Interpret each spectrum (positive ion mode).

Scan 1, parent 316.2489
57.0708;5 C4H9+ / 60.0453;29 C2H6NO+ / 69.0708;3 C5H9+ / 71.0864;5 C5H11+ / 81.0707;4 C6H9+ /
83.0863;2 C6H11+ / 85.1020;3 C6H13+ / 88.0401;12 C3H6NO2+ / 95.0862;4 C7H11+ / 97.1019;3 C7H13+ /
106.0505;100 C3H8NO3+ / 106.0869;3 / 109.1018;2 C8H13+ / 111.1173;2 C8H15+ / 298.2385;2 C17H32NO3+ (H2O lost) /
316.2487;2 C17H34NO4+ precursor
Annotation: [M+H]+ of C17H33NO4; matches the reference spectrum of CCCCCCCCCCCCCC(=O)NC(CO)C(=O)O. The spectrum does not place double bonds or branches. Observed at 15.8 min.

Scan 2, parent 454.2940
57.0345;2 / 57.0709;14 C4H9+ / 58.0661;10 C3H8N+ / 62.9445;2 / 69.0709;3 /
71.0865;4 C5H11+ / 81.0705;10 C6H9+ / 95.0863;3 / 97.1017;3 / 107.0299;2 /
139.8903;3 / 143.1080;3 / 202.1110;2 / 206.1553;2 / 229.1399;2 /
246.1774;2 / 284.2858;3 / 299.2591;100 C18H35O3+ / 355.7919;3
Annotation: Likely formula C21H44NO7P ([M+H]+, ion C21H45NO7P+). Class: Glycerophospholipids. Observed at 15.8 min.
Candidates for C21H44NO7P [M+H]+, with the chance of each: 14% CCC(C)CCCCCCCCCCC(=O)OCC(O)COP(=O)(O)OCCNC; 12% CCCCCCCCCCCCCCC(=O)OCC(O)COP(=O)(O)OCCNC (in silico); 74% none of these

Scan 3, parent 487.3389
84.0452;42 C4H6NO+ / 86.0972;10 C5H12N+ / 102.0556;100 C4H8NO2+ / 130.0501;5 C5H8NO3+ / 132.1025;10 C6H14NO2+ /
191.1798;4 / 209.1908;9 C14H25O+ / 226.2171;35 C14H28NO+ / 243.1340;3 / 244.2277;4 /
328.2490;17 C18H34NO4+ / 338.2318;3 / 356.2441;15 C19H34NO5+
Annotation: Likely formula C25H46N2O7 ([M+H]+, ion C25H47N2O7+). Observed at 15.9 min.
Candidates for C25H46N2O7 [M+H]+, with the chance of each: 13% Gageotetrin A, CCC(C)CCCCCCCC(O)CC(=O)NC(CCC(=O)O)C(=O)NC(CC(C)C)C(=O)O; 6% CCCCCCCCCCCC(O)CC(=O)NC(CCC(=O)O)C(=O)NC(CC(C)C)C(=O)O (in silico); 3% CCCCCCCCCCCC(O)CC(=O)NC(CCC(=O)O)C(=O)NC(C(=O)O)C(C)CC (in silico); 78% none of these

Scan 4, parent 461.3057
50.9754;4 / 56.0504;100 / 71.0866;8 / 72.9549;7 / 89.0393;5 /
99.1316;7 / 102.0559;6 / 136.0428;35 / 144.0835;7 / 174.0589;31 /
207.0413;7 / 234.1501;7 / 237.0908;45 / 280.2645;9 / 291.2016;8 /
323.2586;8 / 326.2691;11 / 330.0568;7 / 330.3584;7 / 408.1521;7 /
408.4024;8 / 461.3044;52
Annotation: No confident match or formula. Observed at 15.9 min.

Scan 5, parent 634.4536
57.0708;19 C4H9+ (*CCCC) / 71.0863;33 C5H11+ (*CCCCC) / 85.0422;4 / 85.1020;23 C6H13+ (*CCCCCC) / 87.0449;8 C4H7O2+ /
89.0605;100 C4H9O2+ (*CCOCCO) / 121.0654;22 C8H9O+ / 131.0707;8 C6H11O3+ / 133.0862;66 C6H13O3+ (*CCOCCOCCO) / 149.0966;6 C10H13O+ /
165.0913;10 C10H13O2+ / 177.1133;10 C8H17O4+ (*CCOCCOCCOCCO) / 209.1173;7 C12H17O3+ / 247.2061;33 C17H27O+ (*CCOc1ccc(CCCCCCCCC)cc1) / 267.1985;5 /
291.2326;28 C19H31O2+ (*CCOCCOc1ccc(CCCCCCCCC)cc1) / 300.6745;5 / 317.7519;5 / 335.2580;6 / 391.2998;4 /
423.0991;6 / 617.4276;9 C33H61O10+ (NH3 lost)
Annotation: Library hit: Nonoxynol-9; C33H60O10; [M+NH4]+; CCCCCCCCCc1ccc(OCCOCCOCCOCCOCCOCCOCCOCCOCCO)cc1. Isomers are not excluded. (Benzenoids > Phenol ethers). Observed at 16.0 min.

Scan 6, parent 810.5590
57.0709;6 C4H9+ / 60.9279;5 / 71.0864;28 C5H11+ / 82.8785;6 / 85.1019;21 C6H13+ /
86.0265;5 / 87.0446;32 C4H7O2+ / 89.0605;100 C4H9O2+ / 121.0652;7 C8H9O+ / 131.0707;5 C6H11O3+ /
133.0865;53 C6H13O3+ / 147.0808;12 C10H11O+ / 175.0960;6 / 177.1127;11 C8H17O4+ / 236.2525;5 /
247.2064;28 C17H27O+ / 291.2329;10 C19H31O2+ / 406.9581;6 / 496.1346;6 / 524.2823;6 /
525.1945;7 / 753.1609;6
Annotation: Likely formula C41H76O14 ([M+NH4]+, ion C41H80NO14+). Class: Phenol ethers. Observed at 16.0 min.
Candidates for C41H76O14 [M+NH4]+, with the chance of each: 46% CCCCCCCCCc1ccc(OCCOCCOCCOCCOCCOCCOCCOCCOCCOCCOCCOCCOCCO)cc1; 7% CCCCCCC(C)(C)c1ccc(OCCOCCOCCOCCOCCOCCOCCOCCOCCOCCOCCOCCOCCO)cc1; 5% CCC(C)CCC(CC)c1ccc(OCCOCCOCCOCCOCCOCCOCCOCCOCCOCCOCCOCCOCCO)cc1; 4% CCCCCC(C)(CC)c1ccc(OCCOCCOCCOCCOCCOCCOCCOCCOCCOCCOCCOCCOCCO)cc1; 38% none of these

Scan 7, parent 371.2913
57.0708;3 / 69.0708;3 / 71.0864;3 / 73.0477;3 / 81.0707;4 /
83.0611;13 C4H7N2+ / 83.0863;2 / 84.0452;23 C4H6NO+ / 91.0581;4 / 95.0862;4 /
97.1018;2 / 101.0716;10 C4H9N2O+ / 102.0557;2 / 109.1019;2 / 129.0664;37 C5H9N2O2+ /
130.0504;100 C5H8NO3+ / 147.0768;34 C5H11N2O3+ / 242.2484;9 C15H32NO+ / 285.0105;4 / 355.0704;2 /
371.2919;2 C20H39N2O4+ precursor
Annotation: Likely formula C20H38N2O4 ([M+H]+, ion C20H39N2O4+). Class: Carboxylic acids and derivatives. Observed at 16.0 min.
Candidates for C20H38N2O4 [M+H]+, with the chance of each: 9% 5-amino-5-oxo-2-(pentadecanoylamino)pentanoic acid, CCCCCCCCCCCCCCC(=O)NC(CCC(N)=O)C(=O)O (in silico); 91% none of these

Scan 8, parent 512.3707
70.0660;20 C4H8N+ / 84.0452;15 C4H6NO+ / 102.0556;30 C4H8NO2+ / 115.0872;100 C5H11N2O+ / 226.1190;3 /
268.2643;9 C17H34NO+ / 370.2955;5 C21H40NO4+ / 398.2913;6 C22H40NO5+
Annotation: Likely formula C27H49N3O6 ([M+H]+, ion C27H50N3O6+). Class: Carboxylic acids and derivatives. Observed at 16.1 min.
Candidates for C27H49N3O6 [M+H]+, with the chance of each: 6% CCCCCCCCCCCCCCC(O)CC(=O)NC(CCC(=O)O)C(=O)N1CCCC1C(N)=O (in silico); 4% CCCCCCCCCCCCCCC(O)CC(=O)NC(CCC(=O)O)C(=O)NC1CCCNC1=O (in silico); 90% none of these

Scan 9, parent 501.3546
56.0504;2 / 84.0452;43 C4H6NO+ / 86.0971;8 C5H12N+ / 102.0556;100 C4H8NO2+ / 130.0504;4 C5H8NO3+ /
132.1023;7 C6H14NO2+ / 144.0661;2 / 197.1293;3 / 205.1956;3 / 223.2061;6 C15H27O+ /
240.2327;33 C15H30NO+ / 243.1351;3 / 258.2432;5 C15H32NO2+ / 342.2646;20 C19H36NO4+ / 352.2494;2 /
370.2594;20 C20H36NO5+
Annotation: Likely formula C26H48N2O7 ([M+H]+, ion C26H49N2O7+). Class: Carboxylic acids and derivatives. Observed at 16.1 min.

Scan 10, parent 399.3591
57.0708;3 / 81.0704;3 C6H9+ / 84.0815;100 C5H10N+ / 85.0687;3 / 95.0618;3 /
95.0861;4 C7H11+ / 101.0609;2 / 102.0555;3 / 111.0446;3 / 128.0145;3 /
129.1027;73 C6H13N2O+ / 130.0867;43 C6H12NO2+ / 147.1134;27 C6H15N2O2+ / 179.0528;3 / 199.0732;3 /
281.7332;3 / 289.1443;3 / 351.1646;3 / 351.9459;3 / 382.3326;3 C23H44NO3+ (NH3 lost) /
399.3595;87 C23H47N2O3+ precursor
Annotation: Level 3: C23H46N2O3 | [M+H]+ | Lys-C17:0 or isomer | CCCCCCCCCCCCCCCCC(=O)NC(CCCCN)C(=O)O Chain, branch and double-bond positions are not determined. Observed at 16.2 min.

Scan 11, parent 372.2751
57.0708;6 C4H9+ / 67.0552;2 / 69.0708;4 C5H9+ / 71.0864;4 C5H11+ / 81.0707;6 C6H9+ /
83.0864;3 / 84.0452;40 C4H6NO+ / 91.0582;2 / 95.0863;7 C7H11+ / 97.1019;4 /
102.0556;31 C4H8NO2+ / 109.1018;4 / 111.1174;2 / 123.1173;3 / 130.0504;94 C5H8NO3+ /
148.0609;100 C5H10NO4+ / 286.0101;3 / 372.2758;2 C20H38NO5+ precursor
Annotation: Likely formula C20H37NO5 ([M+H]+, ion C20H38NO5+). Class: Carboxylic acids and derivatives. Observed at 16.2 min.
Candidates for C20H37NO5 [M+H]+, with the chance of each: 10% 2-(pentadecanoylamino)pentanedioic acid, CCCCCCCCCCCCCCC(=O)NC(CCC(=O)O)C(=O)O (in silico); 90% none of these

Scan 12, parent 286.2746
57.0708;6 C4H9+ / 62.0610;100 C2H8NO+ / 69.0707;2 C5H9+ / 71.0864;5 C5H11+ / 81.0706;3 C6H9+ /
85.1020;3 C6H13+ / 95.0862;3 C7H11+ / 109.1018;2 C8H13+ / 268.2643;4 C17H34NO+ (H2O lost) / 269.2483;12 C17H33O2+ (NH3 lost) /
286.2747;18 C17H36NO2+ precursor
Annotation: Putatively Pentadecanoyl Ethanolamide (C17H35NO2, [M+H]+): CCCCCCCCCCCCCCC(=O)NCCO In shorthand, NAE 15:0. Chain, branch and double-bond positions are not determined. Compound class: Organic nitrogen compounds / Organonitrogen compounds. Observed at 16.2 min.

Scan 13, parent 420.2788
56.0504;15 C3H6N+ / 57.0708;14 C4H9+ / 60.0453;22 C2H6NO+ / 71.0864;15 C5H11+ / 85.1020;13 C6H13+ /
88.0399;13 C3H6NO2+ / 95.0862;16 C7H11+ / 110.0606;13 C6H8NO+ / 114.0377;23 C5H8NS+ / 120.0119;36 C3H6NO2S+ /
132.0480;21 C5H10NOS+ / 146.0815;24 C6H12NO3+ / 160.0431;92 C6H10NO2S+ / 164.0922;65 C6H14NO4+ / 178.0538;40 C6H12NO3S+ /
179.0377;59 C6H11O4S+ / 182.1026;29 C6H16NO5+ / 196.0644;45 C6H14NO4S+ / 299.2586;100 C18H35O3+ / 384.3119;15 /
402.3223;58 / 420.2800;15 C21H42NO5S+ precursor
Annotation: Tentative composition C21H42NO5S+. Observed at 16.2 min.

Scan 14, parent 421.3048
54.0743;1 / 110.8556;1 / 125.8850;1 / 128.0710;1 C6H10NO2+ / 133.9261;1 /
151.0845;12 C6H12N2NaO+ / 152.0685;12 C6H11NNaO2+ / 160.0432;2 / 164.0922;4 C6H14NO4+ / 178.0543;1 /
180.0635;1 C7H11NNaO3+ / 197.0903;22 C7H14N2NaO3+ / 224.8244;1 / 244.0361;1 / 300.2622;5 /
301.2915;1 / 330.4036;1 / 377.1172;1 / 400.8168;1 / 403.3254;2 /
421.3050;100 C22H42N2NaO4+ precursor
Annotation: Likely formula C22H42N2O4 ([M+Na]+, ion C22H42N2NaO4+). Class: Carboxylic acids and derivatives. Observed at 16.2 min.
Candidates for C22H42N2O4 [M+Na]+, with the chance of each: 9% CCCCCCCCCCCCCCC(=O)NC(CCCNC(C)=O)C(=O)O (in silico); 3% CCCCCCCCCCCCCCC(=O)NC(CCCCNC=O)C(=O)O (in silico); 88% none of these

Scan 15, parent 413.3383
84.0815;41 C5H10N+ / 126.0919;100 C7H12NO+ / 130.0869;2 / 143.1183;8 C7H15N2O+ / 189.1240;43 C8H17N2O3+ /
395.3287;5 C23H43N2O3+ (H2O lost) / 413.3387;6 C23H45N2O4+ precursor
Annotation: Likely formula C23H44N2O4 ([M+H]+, ion C23H45N2O4+). Observed at 16.2 min.
Candidates for C23H44N2O4 [M+H]+, with the chance of each: 10% CCCCCCCCCCCCCCC(=O)NC(CCCCNC(C)=O)C(=O)O (in silico); 7% CCCCCCCCCCCCCCC(=O)NCCCCC(NC(C)=O)C(=O)O (in silico); 83% none of these

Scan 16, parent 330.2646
57.0708;4 C4H9+ / 60.0453;32 C2H6NO+ / 69.0707;3 / 71.0864;4 / 81.0706;4 /
83.0863;2 / 85.1019;2 / 88.0400;12 C3H6NO2+ / 95.0862;5 C7H11+ / 106.0505;100 C3H8NO3+ /
109.1017;3
Annotation: Ion formula C18H36NO4+; adduct and structure open. Class: Carboxylic acids and derivatives. Observed at 16.2 min.

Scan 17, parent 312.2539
57.0708;2 C4H9+ / 59.0528;1 / 60.0453;37 C2H6NO+ / 60.9938;1 / 69.0707;1 /
71.0863;2 C5H11+ / 71.9055;1 / 74.0247;1 / 74.0331;1 / 81.0706;2 C6H9+ /
83.0863;2 C6H11+ / 84.0815;2 C5H10N+ / 85.9077;1 / 88.0403;1 C3H6NO2+ / 89.9716;1 /
92.9525;1 / 95.0862;2 C7H11+ / 97.1019;2 C7H13+ / 98.0970;2 C6H12N+ / 238.2535;5 C16H32N+ (C2H2O3 lost) /
266.2484;33 C17H32NO+ (CH2O2 lost) / 312.2540;100 C18H34NO3+ precursor
Annotation: Ion formula C18H34NO3+; adduct and structure open. Observed at 16.2 min.

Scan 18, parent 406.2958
53.9690;3 / 57.0708;5 C4H9+ / 83.0860;4 C6H11+ / 94.0435;3 / 136.0762;78 C8H10NO+ /
165.0552;61 C9H9O3+ / 182.0817;100 C9H12NO3+ / 261.9889;4 / 266.0244;3 / 269.0562;4 /
316.2224;4 / 379.8386;4
Annotation: Putatively Tyr-C15:0 (C24H39NO4, [M+H]+): c1cc(O)ccc1CC(NC(=O)CCCCCCCCCCCCCC)C(=O)O Branching and double-bond position are not determined by this spectrum. Class: Organic acids and derivatives > Carboxylic acids and derivatives. Observed at 16.3 min.

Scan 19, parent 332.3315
57.0708;2 C4H9+ / 58.0660;12 C3H8N+ / 60.0453;10 / 61.0487;2 / 62.0496;1 /
71.0864;1 / 88.0401;3 / 91.0550;38 C7H7+ / 96.0895;1 / 106.0505;26 /
107.0476;1 / 107.0538;9 / 108.0546;9 / 240.2691;20 C16H34N+ (C7H8 lost) / 332.3319;100 C23H42N+ precursor
Annotation: Ion formula C23H42N+; adduct and structure open. Class: Benzene and substituted derivatives. Observed at 16.3 min.

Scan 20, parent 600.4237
53.9335;3 / 67.9512;3 / 84.0451;15 C4H6NO+ / 86.0971;100 C5H12N+ / 89.0607;4 /
92.1146;3 / 102.0555;42 C4H8NO2+ / 132.1022;4 / 160.0293;3 / 226.2168;15 C14H28NO+ /
245.1864;48 C12H25N2O3+ / 276.2031;3 / 328.2491;13 C18H34NO4+ / 356.2437;17 C19H34NO5+
Annotation: Likely formula C31H57N3O8 ([M+H]+, ion C31H58N3O8+). Observed at 16.4 min.

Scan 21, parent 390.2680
56.0504;29 C3H6N+ / 57.0710;2 / 68.0361;2 / 73.0578;2 / 74.0246;31 C2H4NO2+ /
75.0272;20 C3H7S+ / 102.0556;4 C4H8NO2+ / 149.0271;15 C5H9O3S+ / 166.0537;82 C5H12NO3S+ / 280.2639;10 C18H34NO+ /
326.2697;100 C19H36NO3+ (CH4OS lost) / 390.2690;4 C20H40NO4S+ precursor
Annotation: Likely formula C20H39NO4S ([M+H]+, ion C20H40NO4S+). Observed at 16.4 min.
Candidates for C20H39NO4S [M+H]+, with the chance of each: 11% 4-methylsulfinyl-2-(pentadecanoylamino)butanoic acid, CCCCCCCCCCCCCCC(=O)NC(CCS(C)=O)C(=O)O (in silico); 89% none of these

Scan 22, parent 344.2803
56.0504;9 C3H6N+ / 57.0708;3 / 69.0707;3 / 71.0864;2 / 74.0609;35 C3H8NO+ /
81.0707;3 / 95.0862;3 / 102.0556;39 C4H8NO2+ / 109.1018;2 / 120.0661;100 C4H10NO3+ /
326.2697;3
Annotation: Ion formula C19H38NO4+; adduct and structure open. Class: Carboxylic acids and derivatives. Observed at 16.4 min.

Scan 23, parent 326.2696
52.0761;6 / 56.0505;14 C3H6N+ / 57.0709;7 C4H9+ / 63.9801;6 / 71.0052;6 /
71.0864;7 C5H11+ / 71.9636;6 / 74.0609;85 C3H8NO+ / 95.0861;7 C7H11+ / 102.0556;16 C4H8NO2+ /
114.1517;6 / 121.0079;6 / 201.0791;6 / 226.0124;7 / 280.2640;32 C18H34NO+ (CH2O2 lost) /
326.2699;100 C19H36NO3+ precursor
Annotation: Ion formula C19H36NO3+; adduct and structure open. Class: Carboxylic acids and derivatives. Observed at 16.4 min.

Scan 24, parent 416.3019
69.0707;4 / 71.0866;2 / 83.0864;3 / 84.0452;49 C4H6NO+ / 97.1019;4 C7H13+ /
102.0556;38 C4H8NO2+ / 107.0861;2 / 111.1177;3 / 121.1015;3 / 130.0503;100 C5H8NO3+ /
148.0609;90 C5H10NO4+ / 170.8940;3 / 231.9637;2 / 259.1903;3 / 317.8613;3 /
344.3627;3 / 380.2787;3 / 398.2914;14 C22H40NO5+ (H2O lost) / 416.3021;5 C22H42NO6+ precursor
Annotation: Likely formula C22H41NO6 ([M+H]+, ion C22H42NO6+). Class: Carboxylic acids and derivatives. Observed at 16.4 min.
Candidates for C22H41NO6 [M+H]+, with the chance of each: 19% CCCCCCCCCCCCCCC(O)CC(=O)NC(CCC(=O)O)C(=O)O (in silico); 81% none of these

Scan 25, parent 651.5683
70.0413;5 / 70.0660;49 C4H8N+ / 115.0872;100 C5H11N2O+ / 137.8906;6 / 201.8069;7 /
350.6700;7 / 351.3009;9 / 369.3109;12 / 377.3179;19 C23H41N2O2+ / 478.8945;7 /
611.4310;9 / 651.5674;14 C39H75N2O5+ precursor
Annotation: Likely formula C39H74N2O5 ([M+H]+, ion C39H75N2O5+). Observed at 16.4 min.
Candidates for C39H74N2O5 [M+H]+, with the chance of each: 12% CCCCCCCCC=CCCCCCCCC(=O)OC(CCCCCCCCCCCCC)CC(=O)NC(CCCN)C(=O)O (in silico); 8% CCCCCCCCC=CCCCCCCCC(=O)OC(CCCCCCCC)CCCCCCC(=O)NC(CCCN)C(=O)O; 5% CCCCCCC=CCCCCCCCC(=O)OC(CCCCCCCCC)CCCCCCCC(=O)NC(CCCN)C(=O)O; 75% none of these

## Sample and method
Sample origin: Bacillus amyloliquefaciens
Mass spectrometer: Q Exactive
Study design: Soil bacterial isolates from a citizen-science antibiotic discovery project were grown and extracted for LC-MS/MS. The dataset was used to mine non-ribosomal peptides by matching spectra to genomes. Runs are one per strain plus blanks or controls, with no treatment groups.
Preparation in this study: Strains cultured, extracted and analyzed by LC-MS/MS on a Q Exactive.
Strain: GZYCT-4
Dataset: Tiny Earth JGI strains Batch 1
Tags: Tiny Earth, JGI, Antibiotic Discovery
